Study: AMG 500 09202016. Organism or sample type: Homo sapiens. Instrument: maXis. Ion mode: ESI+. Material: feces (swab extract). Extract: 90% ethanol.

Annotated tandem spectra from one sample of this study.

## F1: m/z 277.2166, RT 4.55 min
277.216 = 100 "C18H29O2+ (precursor)"
179.143 = 40 "C12H19O+"
93.070 = 36 "C7H9+"
135.117 = 36 "C10H15+"
121.101 = 24 "C9H13+"
99.080 = 23 "C6H11O+"
107.085 = 23 "C8H11+"
79.054 = 22 "C6H7+"
95.085 = 19 "C7H11+"
81.070 = 19 "C6H9+"
-> Ion formula C18H29O2+; adduct and structure open. Confidence 1.00.

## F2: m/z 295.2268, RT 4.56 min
179.143 = 100 "C12H19O+"
277.217 = 83 "C18H29O2+"
99.080 = 37 "C6H11O+"
135.117 = 24 "C10H15+"
121.101 = 18 "C9H13+"
81.070 = 17 "C6H9+"
278.220 = 16
107.086 = 15 "C8H11+"
95.086 = 14 "C7H11+"
93.070 = 13 "C7H9+"
-> Lipid FA 18:3;O (C18H30O3, [M+H]+), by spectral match. The places of the oxygens and of any double bond are not determined. Class: fatty acid.

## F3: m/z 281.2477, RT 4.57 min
83.086 = 100 "C6H11+"
97.101 = 93 "C7H13+"
263.236 = 86 "C18H31O+"
245.227 = 75 "C18H29+"
111.116 = 75 "C8H15+"
95.085 = 69 "C7H11+"
81.070 = 62 "C6H9+"
109.101 = 58 "C8H13+"
123.117 = 41 "C9H15+"
161.133 = 38
-> Ion formula C18H33O2+; adduct and structure open. Likely class: Fatty Acyls. Confidence 1.00.

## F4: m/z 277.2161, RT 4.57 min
277.217 = 100 "C18H29O2+ (precursor)"
93.070 = 72 "C7H9+"
95.086 = 67 "C7H11+"
179.144 = 54
135.117 = 50 "C10H15+"
121.102 = 45
151.113 = 43
81.070 = 41 "C6H9+"
91.054 = 37 "C7H7+"
79.054 = 37 "C6H7+"
-> Ion formula C18H29O2+; adduct and structure open. Confidence 1.00.

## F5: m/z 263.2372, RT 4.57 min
263.237 = 100 "C18H31O+ (precursor)"
245.225 = 33 "C18H29+"
109.101 = 28 "C8H13+"
95.085 = 28 "C7H11+"
81.070 = 21 "C6H9+"
147.117 = 15 "C11H15+"
123.117 = 15 "C9H15+"
133.103 = 13
163.148 = 12 "C12H19+"
91.055 = 12 "C7H7+"
-> Ion formula C18H31O+; adduct and structure open. Likely class: Fatty Acyls. Confidence 1.00.

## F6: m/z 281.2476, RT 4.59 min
97.101 = 100 "C7H13+"
263.237 = 96 "C18H31O+"
245.226 = 86 "C18H29+"
83.086 = 84 "C6H11+"
111.117 = 51 "C8H15+"
81.070 = 46 "C6H9+"
95.086 = 45 "C7H11+"
147.117 = 44 "C11H15+"
165.126 = 30 "C11H17O+"
109.102 = 28 "C8H13+"
-> Ion C18H33O2+, likely [M+H]+ of C18H32O2; structure open. Likely class: Fatty Acyls. Confidence 0.83.

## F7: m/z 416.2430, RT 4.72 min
398.230 = 100 "C24H32NO4+"
416.242 = 61 "C24H34NO5+ (precursor)"
84.044 = 33 "C4H6NO+"
196.060 = 29 "C9H10NO4+"
119.084 = 26 "C9H11+"
203.181 = 23
95.087 = 17
133.101 = 17 "C10H13+"
109.104 = 15
198.042 = 15
-> Ion C24H34NO5+, likely [M+H]+ of C24H33NO5; structure open. Confidence 0.91.
Ranked candidates for C24H33NO5 [M+H]+: 0.22 CC=C(C)C1C=CC2CC(C)CC(C)C2C1C(O)=C1C(=O)NC(CCC(=O)O)C1=O (in silico) | 0.78 other

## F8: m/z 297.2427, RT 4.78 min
279.231 = 100 "C18H31O2+"
95.085 = 49 "C7H11+"
99.080 = 48 "C6H11O+"
280.233 = 32
81.069 = 28 "C6H9+"
179.179 = 27 "C13H23+"
167.141 = 25
147.119 = 23
109.102 = 22 "C8H13+"
79.054 = 22 "C6H7+"
-> Ion formula C18H33O3+; adduct and structure open. Likely class: Fatty Acyls. Confidence 1.00.

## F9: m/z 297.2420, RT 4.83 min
279.231 = 100 "C18H31O2+"
99.080 = 66 "C6H11O+"
147.117 = 38 "C11H15+"
261.221 = 25 "C18H29O+"
95.086 = 22 "C7H11+"
81.069 = 22 "C6H9+"
280.234 = 20
243.211 = 16 "C18H27+"
165.128 = 16 "C11H17O+"
163.147 = 13 "C12H19+"
-> Ion formula C18H33O3+; adduct and structure open. Confidence 1.00.

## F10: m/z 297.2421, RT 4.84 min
279.230 = 100 "C18H31O2+"
99.080 = 77 "C6H11O+"
147.117 = 40 "C11H15+"
261.221 = 25 "C18H29O+"
243.211 = 19 "C18H27+"
165.127 = 18 "C11H17O+"
163.148 = 17 "C12H19+"
280.235 = 17
81.069 = 16 "C6H9+"
95.085 = 14 "C7H11+"
-> Ion formula C18H33O3+; adduct and structure open. Confidence 1.00.

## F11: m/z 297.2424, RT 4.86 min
279.231 = 100 "C18H31O2+"
99.080 = 64 "C6H11O+"
147.117 = 40 "C11H15+"
261.222 = 29 "C18H29O+"
81.070 = 24 "C6H9+"
280.236 = 16
95.085 = 16 "C7H11+"
165.127 = 15 "C11H17O+"
181.158 = 14 "C12H21O+"
163.148 = 14 "C12H19+"
-> Ion formula C18H33O3+; adduct and structure open. Confidence 1.00.

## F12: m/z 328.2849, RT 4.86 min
328.284 = 100 "C19H38NO3+ (precursor)"
280.264 = 20 "C18H34NO+"
310.274 = 14 "C19H36NO2+"
86.059 = 11 "C4H8NO+"
79.054 = 10 "C6H7+"
83.085 = 9 "C6H11+"
109.102 = 9 "C8H13+"
298.269 = 9
75.063 = 7
281.269 = 7
-> Ion formula C19H38NO3+; adduct and structure open. Confidence 0.99.
Ranked candidates: 0.10 S-Methoprene, COC(C)(C)CCCC(C)CC=CC(C)=CC(=O)OC(C)C as [M+NH4]+ | 0.04 3-(1-hydroxytetradecyl)-N,N-dimethyloxirane-2-carboxamide, CCCCCCCCCCCCCC(O)C1OC1C(=O)N(C)C as [M+H]+ | 0.86 other
